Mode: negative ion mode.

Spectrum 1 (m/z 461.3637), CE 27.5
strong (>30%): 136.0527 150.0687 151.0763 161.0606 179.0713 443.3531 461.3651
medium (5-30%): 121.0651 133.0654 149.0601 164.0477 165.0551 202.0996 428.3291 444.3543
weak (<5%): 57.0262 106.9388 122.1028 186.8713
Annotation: C29H49O4-; most likely C29H50O4 as [M-H]-. No structure assigned. Likely class: Prenol lipids.
Peaks:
- 461.3651 precursor
- 443.3531 C29H47O3- loss of H2O
- 428.3291 C28H44O3-•
- 202.0996 C13H14O2-•
- 179.0713 C10H11O3-
- 165.0551 C9H9O3-
- 164.0477 C9H8O3-•
- 161.0606 C10H9O2-
- 151.0763 C9H11O2-
- 150.0687 C9H10O2-•
- 149.0601 C9H9O2-
- 136.0527 C8H8O2-•
- 133.0654 C9H9O-
- 121.0651 C8H9O-

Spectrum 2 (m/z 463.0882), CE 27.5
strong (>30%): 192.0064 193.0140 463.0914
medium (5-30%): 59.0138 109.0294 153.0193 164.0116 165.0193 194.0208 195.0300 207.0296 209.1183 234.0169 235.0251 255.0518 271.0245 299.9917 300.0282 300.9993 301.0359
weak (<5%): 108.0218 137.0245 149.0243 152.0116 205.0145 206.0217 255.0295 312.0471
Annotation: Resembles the [M-H]- spectrum of 11-o-Galloylbergenin (COc1c(O)cc2c(c1O)C1OC(COC(=O)c3cc(O)c(O)c(O)c3)C(O)C(O)C1OC2=O, m/z 479.0831); the precursor differs by -O. That gives C21H20O12 ([M-H]-). Likely change: one oxygen fewer (a deoxy form). The scaffold is a hypothesis. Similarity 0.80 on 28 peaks.
Peaks:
- 463.0914 precursor
- 255.0518 C11H11O7-
- 235.0251 C11H7O6-
- 207.0296 C10H7O5-
- 195.0300 C9H7O5-
- 193.0140 C9H5O5-
- 165.0193 C8H5O4-
- 153.0193 C7H5O4-
- 149.0243 C8H5O3-
- 137.0245 C7H5O3-
- 109.0294 C6H5O2-

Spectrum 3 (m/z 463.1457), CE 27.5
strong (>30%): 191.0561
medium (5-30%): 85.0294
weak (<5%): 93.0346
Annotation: Ion formula probably C19H27O13-.
Peaks:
- 191.0561 C7H11O6-
- 85.0294 C4H5O2-

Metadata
Source given for the study: Bergenia purpurascens
Acquired on: Q Exactive
Dataset: Reference metabolome of Bergenia purpurascens, several tissues, redundant spectra removed
